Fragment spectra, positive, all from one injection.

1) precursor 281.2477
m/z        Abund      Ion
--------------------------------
55.0548    43         C4H7+
57.0704    83         C4H9+
67.0547    39         C5H7+
69.0703    100        C5H9+
71.0859    60         C5H11+
81.0701    89         C6H9+
83.0858    77         C6H11+
95.0856    84         C7H11+
97.1013    87         C7H13+
109.1015   72         C8H13+
Composition C18H33O2+; not identified further. Likely class: Fatty Acyls. (p = 1.00). Retention time: 450 s.

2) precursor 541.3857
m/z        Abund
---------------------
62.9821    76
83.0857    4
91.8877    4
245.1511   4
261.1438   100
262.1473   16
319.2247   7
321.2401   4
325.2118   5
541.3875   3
Unknown. Retention time: 440 s.

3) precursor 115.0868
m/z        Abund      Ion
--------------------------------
55.0547    7          C4H7+
56.0500    18         C3H6N+
60.0449    7          C2H6NO+
70.0655    100        C4H8N+
71.0608    11         C3H7N2+
72.0811    50         C4H10N+
73.0764    32         C3H9N2+
97.0762    26         C5H9N2+
98.0966    9
115.0869   13         C5H11N2O+ (precursor)
Likely formula C5H10N2O ([M+H]+, ion C5H11N2O+). (p = 0.90). Retention time: 452 s.

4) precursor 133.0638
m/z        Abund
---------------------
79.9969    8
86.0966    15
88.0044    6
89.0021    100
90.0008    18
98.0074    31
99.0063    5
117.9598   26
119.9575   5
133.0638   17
No annotation. Retention time: 410 s.

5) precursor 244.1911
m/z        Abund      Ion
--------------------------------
69.0703    29         C5H9+
81.0701    60         C6H9+
83.0857    59         C6H11+
95.0856    38         C7H11+
97.1013    77         C7H13+
107.0857   36         C8H11+
109.0652   28         C7H9O+
121.1014   46         C9H13+
163.1482   100        C12H19+
181.1591   83         C12H21O+
Likely formula C13H25NO3 ([M+H]+, ion C13H26NO3+). Likely class: Fatty Acyls. (p = 0.91). Retention time: 416 s.
Ranked candidates for C13H25NO3 [M+H]+: 13-amino-13-oxotridecanoic acid, NC(=O)CCCCCCCCCCCC(=O)O (in silico) 0.13; not listed 0.87

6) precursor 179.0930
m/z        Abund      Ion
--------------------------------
95.0604    24         C5H7N2+
97.0762    8          C5H9N2+
110.0716   7          C5H8N3+
116.9721   11
136.0873   9          C7H10N3+
137.0826   100        C6H9N4+
138.1031   10
139.0982   11
161.0822   8          C8H9N4+
179.0931   17         C8H11N4O+ (precursor)
Composition C8H11N4O+; not identified further. (p = 0.96). Retention time: 437 s.

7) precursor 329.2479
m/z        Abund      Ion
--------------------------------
81.0701    28         C6H9+
93.0700    26         C7H9+
95.0856    20         C7H11+
98.9843    27
119.0859   20         C9H11+
121.1015   21         C9H13+
131.0859   21         C10H11+
133.1016   23         C10H13+
147.1172   18         C11H15+
329.2477   100        C22H33O2+ (precursor)
Composition C22H33O2+; not identified further. Likely class: Fatty Acyls. (p = 1.00). Retention time: 388 s.

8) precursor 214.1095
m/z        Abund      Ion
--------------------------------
91.0291    16         C5H3N2+
132.0560   45         C7H6N3+
133.0639   16         C7H7N3+•
134.0717   22         C7H8N3+
146.0716   14         C8H8N3+
173.0826   72         C9H9N4+
174.0906   100        C9H10N4+•
175.0982   15         C9H11N4+
187.0983   13         C10H11N4+
214.1090   32         C11H12N5+ (precursor)
Composition C11H12N5+; not identified further. (p = 0.96). Retention time: 453 s.

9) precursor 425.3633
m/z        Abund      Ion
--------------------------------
57.0704    10         C4H9+
81.0701    14         C6H9+
95.0855    10         C7H11+
109.1015   11         C8H13+
119.0860   12         C9H11+
121.1013   10         C9H13+
139.1122   14         C9H15O+
389.3419   100        C26H45O2+
390.3451   29
407.3519   10         C26H47O3+
Likely formula C26H48O4 ([M+H]+, ion C26H49O4+). Likely class: Fatty Acyls. (p = 0.93). Retention time: 378 s.

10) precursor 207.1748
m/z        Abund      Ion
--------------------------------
67.0546    23         C5H7+
81.0701    36         C6H9+
95.0856    34         C7H11+
107.0857   25         C8H11+
109.1014   27         C8H13+
119.0858   27         C9H11+
133.1016   41         C10H13+
140.0687   24
189.1643   100        C14H21+
207.1748   88         C14H23O+ (precursor)
Composition C14H23O+; not identified further. (p = 1.00). Retention time: 418 s.

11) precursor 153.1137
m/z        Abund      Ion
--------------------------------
70.0655    34         C4H8N+
71.0607    15         C3H7N2+
85.0762    16         C4H9N2+
95.0605    22         C5H7N2+
110.0715   34         C5H8N3+
111.0793   23
111.0919   46         C6H11N2+
112.0871   100        C5H10N3+
136.0874   33         C7H10N3+
153.1137   75         C7H13N4+ (precursor)
Composition C7H13N4+; not identified further. (p = 0.98). Retention time: 443 s.

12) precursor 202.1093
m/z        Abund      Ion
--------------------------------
79.0293    11         C4H3N2+
93.0448    9          C5H5N2+
120.0559   22         C6H6N3+
121.0638   5
122.0713   4          C6H8N3+
134.0717   8          C7H8N3+
161.0823   100        C8H9N4+
162.0856   8
179.0931   14
202.1093   35         C10H12N5+ (precursor)
Composition C10H12N5+; not identified further. (p = 0.99). Retention time: 458 s.

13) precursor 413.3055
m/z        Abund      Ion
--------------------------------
64.9778    22
81.0702    18         C6H9+
90.9768    25
95.0857    22         C7H11+
109.1015   17         C8H13+
121.1014   19         C9H13+
135.1172   27         C10H15+
163.1481   12         C12H19+
277.2166   20         C18H29O2+
413.3056   100        C27H41O3+ (precursor)
Composition C27H41O3+; not identified further. (p = 0.98). Retention time: 375 s.
Ranked candidates for C27H40O3 [M+H]+: CCC1(C)CCCC2(C)C1CCC1(C)C3CCC4=C(C(=O)OC4C)C3(C)C(=O)CC21 0.06; Calcipotriol, C=C1C(=CC=C2CCCC3(C)C2CCC3C(C)C=CC(O)C2CC2)CC(O)CC1O 0.05; not listed 0.89

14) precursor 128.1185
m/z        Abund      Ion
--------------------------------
59.0609    21         C2H7N2+
60.0449    9
70.0655    57         C4H8N+
72.0811    3
83.0605    7          C4H7N2+
84.0809    4          C5H10N+
85.0762    40         C4H9N2+
111.0919   100        C6H11N2+
112.0952   7
128.1185   16         C6H14N3+ (precursor)
Composition C6H14N3+; not identified further. (p = 1.00). Retention time: 438 s.
Ranked candidates for C6H13N3 [M+H]+: 2-(2-methyl-4,5-dihydroimidazol-1-yl)ethanamine, CC1=NCCN1CCN 0.10; not listed 0.90

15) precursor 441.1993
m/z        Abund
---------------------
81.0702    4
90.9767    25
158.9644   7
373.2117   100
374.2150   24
No confident match or formula. Retention time: 388 s.

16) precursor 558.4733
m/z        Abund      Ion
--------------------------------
69.0703    67         C5H9+
81.0701    65         C6H9+
83.0857    75         C6H11+
95.0856    67         C7H11+
97.1014    70         C7H13+
109.1014   55         C8H13+
189.1642   67         C14H21+
263.2372   49         C18H31O+
281.2478   56         C18H33O2+
299.2584   100        C18H35O3+
Likely formula C32H60O6 ([M+NH4]+, ion C32H64NO6+). Likely class: Fatty Acyls. (p = 0.93). Retention time: 416 s.

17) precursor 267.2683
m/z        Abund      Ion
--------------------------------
57.0704    100        C4H9+
69.0703    35         C5H9+
71.0859    67         C5H11+
81.0701    41         C6H9+
83.0857    38         C6H11+
85.1014    44         C6H13+
90.9767    57
95.0856    63         C7H11+
97.1013    24         C7H13+
109.1013   39         C8H13+
Composition C18H35O+; not identified further. Likely class: Fatty Acyls. (p = 1.00). Retention time: 442 s.

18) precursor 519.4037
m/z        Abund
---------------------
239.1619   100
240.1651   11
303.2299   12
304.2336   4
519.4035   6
No confident match or formula. Retention time: 439 s.

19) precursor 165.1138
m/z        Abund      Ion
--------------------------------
59.0609    7          C2H7N2+
83.0606    15         C4H7N2+
107.0605   19         C6H7N2+
120.0811   15
122.0716   10         C6H8N3+
124.0873   100        C6H10N3+
125.0714   12
125.0825   20         C5H9N4+
148.0873   26         C8H10N3+
165.1137   24         C8H13N4+ (precursor)
Composition C8H13N4+; not identified further. (p = 1.00). Retention time: 411 s.

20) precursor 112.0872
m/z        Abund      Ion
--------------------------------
54.0344    11         C3H4N+
68.0499    7          C4H6N+
70.0655    42         C4H8N+
71.0607    17         C3H7N2+
83.0606    74         C4H7N2+
85.0762    9          C4H9N2+
89.0021    11
95.0604    15         C5H7N2+
96.0809    13
112.0871   100        C5H10N3+ (precursor)
Composition C5H10N3+; not identified further. (p = 1.00). Retention time: 433 s.

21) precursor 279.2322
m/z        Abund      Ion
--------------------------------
67.0546    76         C5H7+
69.0702    18         C5H9+
81.0701    100        C6H9+
83.0858    16         C6H11+
95.0856    94         C7H11+
109.1014   42         C8H13+
123.1171   24         C9H15+
135.1172   16         C10H15+
137.1330   19         C10H17+
279.2315   31         C18H31O2+ (precursor)
Composition C18H31O2+; not identified further. Likely class: Fatty Acyls. (p = 1.00). Retention time: 439 s.

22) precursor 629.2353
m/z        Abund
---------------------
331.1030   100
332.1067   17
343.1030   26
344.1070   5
No confident match or formula. Retention time: 438 s.

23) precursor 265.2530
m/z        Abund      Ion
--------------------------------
69.0703    56         C5H9+
81.0701    49         C6H9+
83.0857    49         C6H11+
95.0857    54         C7H11+
97.1013    40         C7H13+
109.1015   30         C8H13+
121.1015   41         C9H13+
135.1173   38         C10H15+
247.2424   41         C18H31+
265.2528   100        C18H33O+ (precursor)
Composition C18H33O+; not identified further. Likely class: Fatty Acyls. (p = 1.00). Retention time: 419 s.

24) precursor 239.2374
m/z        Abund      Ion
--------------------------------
57.0704    100        C4H9+
67.0546    22         C5H7+
69.0703    22         C5H9+
71.0859    62         C5H11+
81.0701    37         C6H9+
83.0857    28         C6H11+
85.1013    28         C6H13+
90.9767    26
95.0856    49         C7H11+
109.1014   20         C8H13+
Composition C16H31O+; not identified further. Likely class: Fatty Acyls. (p = 1.00). Retention time: 414 s.

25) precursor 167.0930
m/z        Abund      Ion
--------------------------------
59.0609    3
109.0763   5          C6H9N2+
111.0919   5          C6H11N2+
124.0873   18         C6H10N3+
125.0826   100        C5H9N4+
126.0858   6
150.1029   5
167.0930   13         C7H11N4O+ (precursor)
Composition C7H11N4O+; not identified further. Likely class: Organonitrogen compounds. (p = 0.98). Retention time: 445 s.

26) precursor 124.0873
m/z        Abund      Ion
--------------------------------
54.0344    3          C3H4N+
56.0500    2          C3H6N+
68.0499    2          C4H6N+
81.0449    15         C4H5N2+
82.0527    20
83.0605    28         C4H7N2+
84.0446    5
96.0683    2
107.0605   4          C6H7N2+
124.0873   100        C6H10N3+ (precursor)
Composition C6H10N3+; not identified further. (p = 1.00). Retention time: 446 s.

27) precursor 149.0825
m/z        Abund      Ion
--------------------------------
66.0342    4
67.0295    100        C3H3N2+
68.0328    4
107.0606   8          C6H7N2+
108.0558   4          C5H6N3+
108.0683   9
109.0762   6          C6H9N2+
122.0716   5          C6H8N3+
149.0825   12         C7H9N4+ (precursor)
Composition C7H9N4+; not identified further. (p = 1.00). Retention time: 447 s.

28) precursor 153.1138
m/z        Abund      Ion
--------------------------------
70.0655    26         C4H8N+
88.0044    19
89.0021    40
95.0605    23         C5H7N2+
110.0714   25         C5H8N3+
111.0792   18
111.0919   45         C6H11N2+
112.0871   100        C5H10N3+
136.0873   24         C7H10N3+
153.1137   75         C7H13N4+ (precursor)
Composition C7H13N4+; not identified further. (p = 1.00). Retention time: 421 s.

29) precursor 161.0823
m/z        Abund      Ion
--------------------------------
54.0344    15         C3H4N+
81.0449    17         C4H5N2+
82.0527    18
93.0448    20         C5H5N2+
120.0559   84         C6H6N3+
121.0637   100        C6H7N3+•
122.0715   36         C6H8N3+
123.0794   19
138.0666   18
161.0823   78         C8H9N4+ (precursor)
Composition C8H9N4+; not identified further. (p = 1.00). Retention time: 439 s.

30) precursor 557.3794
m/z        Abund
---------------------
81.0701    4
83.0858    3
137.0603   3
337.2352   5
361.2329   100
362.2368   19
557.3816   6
Not annotated. Retention time: 397 s.

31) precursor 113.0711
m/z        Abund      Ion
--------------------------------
54.0344    14         C3H4N+
56.0500    6          C3H6N+
70.0655    30         C4H8N+
71.0607    17         C3H7N2+
72.0811    8
83.0606    100        C4H7N2+
95.0605    11         C5H7N2+
96.0809    15
97.0762    12
113.0712   14         C5H9N2O+ (precursor)
Composition C5H9N2O+; not identified further. (p = 1.00). Retention time: 441 s.

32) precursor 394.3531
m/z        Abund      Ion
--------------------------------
57.0704    4
71.0858    6          C5H11+
89.0598    100
90.0632    4
107.0704   6          C4H11O3+
133.0862   49
151.0966   9          C6H15O4+
177.1126   7
195.1233   86         C8H19O5+
196.1270   7
Likely formula C21H44O5 ([M+NH4]+, ion C21H48NO5+). Likely class: Organooxygen compounds. (p = 0.98). Retention time: 372 s.
Ranked candidates for C21H44O5 [M+NH4]+: 2-[2-[2-(2-tridecoxyethoxy)ethoxy]ethoxy]ethanol, CCCCCCCCCCCCCOCCOCCOCCOCCO 0.13; 2-[2-[2-(2-tridecan-7-yloxyethoxy)ethoxy]ethoxy]ethanol, CCCCCCC(CCCCCC)OCCOCCOCCOCCO 0.06; CCCCCCCCCCCC(C)OCCOCCOCCOCCO (in silico) 0.04; not listed 0.77

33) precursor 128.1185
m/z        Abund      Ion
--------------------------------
59.0609    17         C2H7N2+
60.0449    9
70.0655    43         C4H8N+
72.0811    4          C4H10N+
83.0605    7          C4H7N2+
84.0809    8          C5H10N+
85.0762    24         C4H9N2+
111.0919   100        C6H11N2+
112.0953   7
128.1186   19         C6H14N3+ (precursor)
Composition C6H14N3+; not identified further. (p = 1.00). Retention time: 458 s.
Ranked candidates for C6H13N3 [M+H]+: 2-(2-methyl-4,5-dihydroimidazol-1-yl)ethanamine, CC1=NCCN1CCN 0.10; not listed 0.90

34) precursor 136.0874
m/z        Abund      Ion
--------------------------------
56.0500    11         C3H6N+
68.0499    13         C4H6N+
93.0449    12         C5H5N2+
95.0605    54         C5H7N2+
96.0557    19         C4H6N3+
96.0683    42
109.0763   47         C6H9N2+
111.0555   13
134.0717   11
136.0874   100        C7H10N3+ (precursor)
Composition C7H10N3+; not identified further. (p = 0.94). Retention time: 454 s.

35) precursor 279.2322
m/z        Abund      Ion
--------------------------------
67.0546    67         C5H7+
69.0703    10         C5H9+
81.0701    100        C6H9+
95.0856    92         C7H11+
109.1014   71         C8H13+
121.1015   8          C9H13+
123.1171   46         C9H15+
137.1329   15         C10H17+
173.1329   7
279.2321   40         C18H31O2+ (precursor)
Composition C18H31O2+; not identified further. Likely class: Fatty Acyls. (p = 1.00). Retention time: 376 s.

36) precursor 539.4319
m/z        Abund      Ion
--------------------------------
57.0704    60         C4H9+
67.0546    62         C5H7+
69.0703    86         C5H9+
81.0701    100        C6H9+
83.0857    76         C6H11+
95.0856    94         C7H11+
97.1013    78         C7H13+
101.0599   97         C5H9O2+
109.1014   64         C8H13+
111.0443   98         C6H7O2+
Best ion formula, uncertain: C32H59O6+. Another ion of the same compound would help confirm this. (p = 0.70). Retention time: 412 s.

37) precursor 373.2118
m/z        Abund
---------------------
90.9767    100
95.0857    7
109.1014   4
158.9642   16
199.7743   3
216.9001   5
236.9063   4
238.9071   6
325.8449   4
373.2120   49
Unknown. Retention time: 388 s.

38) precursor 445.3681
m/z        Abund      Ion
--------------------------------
57.0705    9          C4H9+
69.0702    22         C5H9+
81.0702    10         C6H9+
83.0859    13         C6H11+
90.9769    9
95.0857    11         C7H11+
97.1014    10         C7H13+
109.1017   11         C8H13+
165.0913   100        C10H13O2+
205.1232   13         C13H17O2+
Composition C29H49O3+; not identified further. Likely class: Prenol lipids. (p = 1.00). Retention time: 415 s.

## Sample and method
Sample origin: Homo sapiens
Mass spectrometer: Q Exactive
Study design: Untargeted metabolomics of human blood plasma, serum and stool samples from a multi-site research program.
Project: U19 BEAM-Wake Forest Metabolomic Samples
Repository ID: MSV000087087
